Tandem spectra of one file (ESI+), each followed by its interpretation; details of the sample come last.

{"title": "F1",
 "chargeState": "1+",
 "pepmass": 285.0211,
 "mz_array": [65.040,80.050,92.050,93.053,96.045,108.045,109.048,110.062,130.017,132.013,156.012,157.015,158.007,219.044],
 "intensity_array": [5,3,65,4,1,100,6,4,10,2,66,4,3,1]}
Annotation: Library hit: Sulfachloropyridazine; C10H9ClN4O2S; [M+H]+; Nc1ccc(S(=O)(=O)Nc2ccc(Cl)nn2)cc1. Class: Benzenoids > Benzene and substituted derivatives. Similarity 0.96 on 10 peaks. RT 160 s.
Peak formulas, by exact mass: 80.050 C5H6N+; 92.050 C6H6N+; 108.045 C6H6NO+; 130.017 C4H5ClN3+; 156.012 C6H6NO2S+

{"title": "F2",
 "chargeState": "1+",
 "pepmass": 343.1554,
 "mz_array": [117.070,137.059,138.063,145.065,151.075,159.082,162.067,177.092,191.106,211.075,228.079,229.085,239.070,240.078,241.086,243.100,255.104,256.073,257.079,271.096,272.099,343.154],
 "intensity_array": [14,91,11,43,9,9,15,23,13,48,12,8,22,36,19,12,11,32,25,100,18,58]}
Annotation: Ion formula C20H23O5+; adduct and structure open. RT 167 s.
Peak formulas, by exact mass: 117.070 C9H9+; 137.059 C8H9O2+; 145.065 C10H9O+; 151.075 C9H11O2+; 159.082 C11H11O+; 177.092 C11H13O2+; 191.106 C12H15O2+; 211.075 C14H11O2+; 228.079 C14H12O3+•; 229.085 C14H13O3+; 239.070 C15H11O3+; 240.078 C15H12O3+•; 241.086 C15H13O3+; 256.073 C15H12O4+•; 271.096 C16H15O4+ (C4H8O lost); 343.154 C20H23O5+ (precursor)

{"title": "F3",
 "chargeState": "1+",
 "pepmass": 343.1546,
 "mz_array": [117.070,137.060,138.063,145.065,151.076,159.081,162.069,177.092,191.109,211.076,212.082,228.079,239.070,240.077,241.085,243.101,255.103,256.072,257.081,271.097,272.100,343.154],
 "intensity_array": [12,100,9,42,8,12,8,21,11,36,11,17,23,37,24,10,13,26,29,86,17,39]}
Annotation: Ion formula C20H23O5+; adduct and structure open. RT 168 s.
Peak formulas, by exact mass: 117.070 C9H9+; 137.060 C8H9O2+; 145.065 C10H9O+; 151.076 C9H11O2+; 159.081 C11H11O+; 177.092 C11H13O2+; 211.076 C14H11O2+; 228.079 C14H12O3+•; 239.070 C15H11O3+; 240.077 C15H12O3+•; 257.081 C15H13O4+ (C5H10O lost); 271.097 C16H15O4+ (C4H8O lost); 343.154 C20H23O5+ (precursor)

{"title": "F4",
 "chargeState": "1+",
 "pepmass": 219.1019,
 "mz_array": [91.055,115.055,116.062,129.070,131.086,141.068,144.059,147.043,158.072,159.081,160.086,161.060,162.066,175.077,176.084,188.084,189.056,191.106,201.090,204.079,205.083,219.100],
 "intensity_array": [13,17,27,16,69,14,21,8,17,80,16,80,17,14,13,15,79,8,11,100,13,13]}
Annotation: Ion formula C13H15O3+; adduct and structure open. RT 178 s.
Peak formulas, by exact mass: 91.055 C7H7+; 115.055 C9H7+; 116.062 C9H8+•; 129.070 C10H9+ (C3H6O3 lost); 131.086 C10H11+ (C3H4O3 lost); 159.081 C11H11O+ (C2H4O2 lost); 161.060 C10H9O2+ (C3H6O lost); 176.084 C11H12O2+•; 188.084 C12H12O2+•; 189.056 C11H9O3+ (C2H6 lost); 191.106 C12H15O2+ (CO lost); 204.079 C12H12O3+•; 219.100 C13H15O3+ (precursor)

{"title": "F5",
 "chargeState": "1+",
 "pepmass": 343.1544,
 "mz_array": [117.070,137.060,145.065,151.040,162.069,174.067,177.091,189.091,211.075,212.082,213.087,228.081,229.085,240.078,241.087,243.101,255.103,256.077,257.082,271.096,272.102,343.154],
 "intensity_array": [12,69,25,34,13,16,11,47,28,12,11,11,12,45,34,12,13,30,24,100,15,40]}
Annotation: Ion formula C20H23O5+; adduct and structure open. RT 189 s.
Peak formulas, by exact mass: 117.070 C9H9+; 137.060 C8H9O2+; 145.065 C10H9O+; 151.040 C8H7O3+; 162.069 C10H10O2+•; 174.067 C11H10O2+•; 177.091 C11H13O2+; 189.091 C12H13O2+; 211.075 C14H11O2+; 240.078 C15H12O3+•; 241.087 C15H13O3+; 243.101 C15H15O3+; 255.103 C16H15O3+ (C4H8O2 lost); 257.082 C15H13O4+ (C5H10O lost); 271.096 C16H15O4+ (C4H8O lost); 343.154 C20H23O5+ (precursor)

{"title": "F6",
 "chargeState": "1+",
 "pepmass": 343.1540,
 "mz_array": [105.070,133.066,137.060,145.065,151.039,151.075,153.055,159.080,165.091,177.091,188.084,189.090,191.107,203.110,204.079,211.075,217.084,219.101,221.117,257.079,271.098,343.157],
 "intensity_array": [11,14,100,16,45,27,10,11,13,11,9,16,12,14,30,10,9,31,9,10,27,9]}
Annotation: Ion formula C20H23O5+; adduct and structure open. RT 200 s.
Peak formulas, by exact mass: 105.070 C8H9+; 133.066 C9H9O+; 137.060 C8H9O2+; 145.065 C10H9O+; 151.039 C8H7O3+; 151.075 C9H11O2+; 153.055 C8H9O3+; 159.080 C11H11O+; 165.091 C10H13O2+; 177.091 C11H13O2+; 189.090 C12H13O2+; 191.107 C12H15O2+; 204.079 C12H12O3+•; 211.075 C14H11O2+; 219.101 C13H15O3+; 221.117 C13H17O3+; 343.157 C20H23O5+ (precursor)
Chance of each structure for C20H22O5 [M+H]+: COc1cc(C2OC(c3ccc(O)c(OC)c3)C(C)=C2C)ccc1O: 20%; not listed: 80%

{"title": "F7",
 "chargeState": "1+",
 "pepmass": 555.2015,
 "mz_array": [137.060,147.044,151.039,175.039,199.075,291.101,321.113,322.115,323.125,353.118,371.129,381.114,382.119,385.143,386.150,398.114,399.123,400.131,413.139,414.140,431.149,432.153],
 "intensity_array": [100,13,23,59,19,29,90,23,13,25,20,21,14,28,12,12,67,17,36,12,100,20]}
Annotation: Likely formula C33H30O8 ([M+H]+, ion C33H31O8+). RT 204 s.
Peak formulas, by exact mass: 137.060 C8H9O2+; 147.044 C9H7O2+; 151.039 C8H7O3+; 175.039 C10H7O3+; 199.075 C13H11O2+; 291.101 C19H15O3+; 321.113 C20H17O4+; 353.118 C24H17O3+; 371.129 C24H19O4+; 399.123 C25H19O5+; 400.131 C25H20O5+•; 413.139 C26H21O5+; 431.149 C26H23O6+

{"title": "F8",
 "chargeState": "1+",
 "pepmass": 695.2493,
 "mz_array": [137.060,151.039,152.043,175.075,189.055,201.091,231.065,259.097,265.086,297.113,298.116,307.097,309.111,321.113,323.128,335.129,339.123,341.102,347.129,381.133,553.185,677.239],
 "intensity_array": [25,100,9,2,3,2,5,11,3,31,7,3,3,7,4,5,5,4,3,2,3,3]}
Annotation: Ion formula C40H39O11+; adduct and structure open. RT 210 s.
Peak formulas, by exact mass: 137.060 C8H9O2+; 151.039 C8H7O3+; 231.065 C13H11O4+; 259.097 C15H15O4+; 297.113 C18H17O4+; 321.113 C20H17O4+; 335.129 C21H19O4+; 339.123 C20H19O5+

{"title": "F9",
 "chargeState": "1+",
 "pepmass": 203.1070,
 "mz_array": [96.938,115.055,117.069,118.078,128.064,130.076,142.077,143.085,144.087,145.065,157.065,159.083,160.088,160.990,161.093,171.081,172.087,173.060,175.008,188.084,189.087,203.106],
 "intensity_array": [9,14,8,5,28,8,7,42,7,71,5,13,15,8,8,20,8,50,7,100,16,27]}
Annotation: Ion formula C13H15O2+; adduct and structure open. This ion alone may not settle the call. RT 223 s.
Peak formulas, by exact mass: 115.055 C9H7+ (C4H8O2 lost); 143.085 C11H11+ (C2H4O2 lost); 145.065 C10H9O+ (C3H6O lost); 157.065 C11H9O+ (C2H6O lost); 160.088 C11H12O+•; 171.081 C12H11O+ (CH4O lost); 173.060 C11H9O2+ (C2H6 lost); 188.084 C12H12O2+•; 203.106 C13H15O2+ (precursor)

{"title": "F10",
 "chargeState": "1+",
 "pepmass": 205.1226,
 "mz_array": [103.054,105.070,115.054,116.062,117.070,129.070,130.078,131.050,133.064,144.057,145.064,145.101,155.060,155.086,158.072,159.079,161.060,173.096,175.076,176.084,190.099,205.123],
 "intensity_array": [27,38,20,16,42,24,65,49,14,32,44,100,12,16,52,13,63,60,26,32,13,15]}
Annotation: Ion formula C13H17O2+; adduct and structure open. RT 253 s.
Peak formulas, by exact mass: 103.054 C8H7+; 105.070 C8H9+; 115.054 C9H7+ (C4H10O2 lost); 116.062 C9H8+•; 117.070 C9H9+ (C4H8O2 lost); 129.070 C10H9+ (C3H8O2 lost); 130.078 C10H10+•; 131.050 C9H7O+ (C4H10O lost); 133.064 C9H9O+ (C4H8O lost); 144.057 C10H8O+•; 145.064 C10H9O+ (C3H8O lost); 145.101 C11H13+ (C2H4O2 lost); 155.086 C12H11+ (CH6O2 lost); 158.072 C11H10O+•; 161.060 C10H9O2+ (C3H8 lost); 173.096 C12H13O+ (CH4O lost); 175.076 C11H11O2+ (C2H6 lost); 176.084 C11H12O2+•; 190.099 C12H14O2+•; 205.123 C13H17O2+ (precursor)

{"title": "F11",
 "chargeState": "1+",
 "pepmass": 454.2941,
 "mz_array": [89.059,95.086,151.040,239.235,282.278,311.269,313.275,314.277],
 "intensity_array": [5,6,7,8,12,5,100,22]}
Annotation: LPE 16:0, C21H44NO7P, [M+H]+; lysophosphatidylethanolamine by its class-specific fragments. RT 282 s.
Peak formulas, by exact mass: 89.059 C4H9O2+; 95.086 C7H11+; 151.040 C8H7O3+; 313.275 C19H37O3+

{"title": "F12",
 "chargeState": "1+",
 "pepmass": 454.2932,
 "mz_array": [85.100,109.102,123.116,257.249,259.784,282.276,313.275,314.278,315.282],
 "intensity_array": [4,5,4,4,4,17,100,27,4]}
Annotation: LPE 16:0, C21H44NO7P, [M+H]+; lysophosphatidylethanolamine by its class-specific fragments. The spectrum gives chain length, not branching or attachment site. RT 290 s.
Peak formulas, by exact mass: 109.102 C8H13+; 313.275 C19H37O3+

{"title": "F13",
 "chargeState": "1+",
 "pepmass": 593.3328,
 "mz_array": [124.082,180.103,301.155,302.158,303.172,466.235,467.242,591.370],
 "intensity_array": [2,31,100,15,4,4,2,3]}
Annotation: Likely formula C33H44N4O6 ([M+H]+, ion C33H45N4O6+). Class: Tetrapyrroles and derivatives. RT 306 s.
Peak formulas, by exact mass: 180.103 C10H14NO2+; 301.155 C17H21N2O3+; 466.235 C26H32N3O5+
Chance of each structure for C33H44N4O6 [M+H]+: Urobilinogen, CCC1=C(C)C(Cc2[nH]c(Cc3[nH]c(CC4NC(=O)C(C)=C4CC)c(C)c3CCC(=O)O)c(CCC(=O)O)c2C)NC1=O: 45%; not listed: 55%

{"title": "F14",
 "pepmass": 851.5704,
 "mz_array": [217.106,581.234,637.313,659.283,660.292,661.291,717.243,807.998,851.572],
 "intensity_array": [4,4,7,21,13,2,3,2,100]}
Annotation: Not annotated. RT 409 s.

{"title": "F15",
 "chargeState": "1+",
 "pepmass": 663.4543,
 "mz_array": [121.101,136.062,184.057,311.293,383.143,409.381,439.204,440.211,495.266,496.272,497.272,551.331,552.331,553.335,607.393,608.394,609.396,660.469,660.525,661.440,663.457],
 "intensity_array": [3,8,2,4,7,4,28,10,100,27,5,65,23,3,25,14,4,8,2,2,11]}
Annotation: Level 2: Tris(2,4-di-tert-butylphenyl)phosphate | C42H63O4P | [M+H]+ | CC(C)(C)c1ccc(OP(=O)(Oc2ccc(C(C)(C)C)cc2C(C)(C)C)Oc2ccc(C(C)(C)C)cc2C(C)(C)C)c(C(C)(C)C)c1. Compound class: Organic phosphoric acids and derivatives. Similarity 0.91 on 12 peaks. RT 463 s.
Peak formulas, by exact mass: 439.204 C26H32O4P+; 440.211 C26H33O4P+•; 495.266 C30H40O4P+; 551.331 C34H48O4P+; 607.393 C38H56O4P+ (C4H8 lost); 663.457 C42H64O4P+ (precursor)

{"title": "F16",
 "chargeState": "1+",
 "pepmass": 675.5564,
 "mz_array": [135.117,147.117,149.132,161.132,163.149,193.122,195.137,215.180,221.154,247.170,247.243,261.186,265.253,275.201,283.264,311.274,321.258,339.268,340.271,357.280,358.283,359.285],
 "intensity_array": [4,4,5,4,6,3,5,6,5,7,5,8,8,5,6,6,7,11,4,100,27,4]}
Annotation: Ion formula C42H75O6+; adduct and structure open. Class: Steroids and steroid derivatives. RT 516 s.
Peak formulas, by exact mass: 135.117 C10H15+; 149.132 C11H17+; 161.132 C12H17+; 163.149 C12H19+; 195.137 C12H19O2+; 215.180 C16H23+; 221.154 C14H21O2+; 247.170 C16H23O2+; 247.243 C18H31+; 261.186 C17H25O2+; 265.253 C18H33O+; 275.201 C18H27O2+; 283.264 C18H35O2+; 311.274 C23H35+; 321.258 C24H33+; 339.268 C24H35O+; 357.280 C24H37O2+

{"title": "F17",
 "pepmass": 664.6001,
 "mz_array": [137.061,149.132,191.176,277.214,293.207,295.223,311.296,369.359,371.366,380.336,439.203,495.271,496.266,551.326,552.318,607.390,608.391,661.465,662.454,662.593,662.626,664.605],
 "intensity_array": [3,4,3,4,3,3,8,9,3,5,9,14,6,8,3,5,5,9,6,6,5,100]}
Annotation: Unassigned. RT 519 s.

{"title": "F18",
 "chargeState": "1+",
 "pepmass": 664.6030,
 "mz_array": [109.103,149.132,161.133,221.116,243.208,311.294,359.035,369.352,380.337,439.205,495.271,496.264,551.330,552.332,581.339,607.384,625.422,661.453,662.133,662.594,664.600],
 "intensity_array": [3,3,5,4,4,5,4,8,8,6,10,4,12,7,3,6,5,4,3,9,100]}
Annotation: [M+NH4]+ of CE 18:3, C45H74O2 (rule-based lipid annotation). Double-bond position and branching are not determined. RT 522 s.
Peak formulas, by exact mass: 161.133 C12H17+; 311.294 C20H39O2+; 369.352 C27H45+; 664.600 C45H78NO2+ (precursor)

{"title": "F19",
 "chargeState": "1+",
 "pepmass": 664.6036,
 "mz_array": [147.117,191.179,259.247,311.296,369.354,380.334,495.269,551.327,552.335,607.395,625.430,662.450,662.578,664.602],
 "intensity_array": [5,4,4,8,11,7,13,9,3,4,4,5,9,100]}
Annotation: Fragments are those of a cholesteryl ester. Mass fits CE 18:3, C45H74O2, as [M+NH4]+. RT 523 s.
Peak formulas, by exact mass: 147.117 C11H15+; 191.179 C14H23+; 664.602 C45H78NO2+ (precursor)
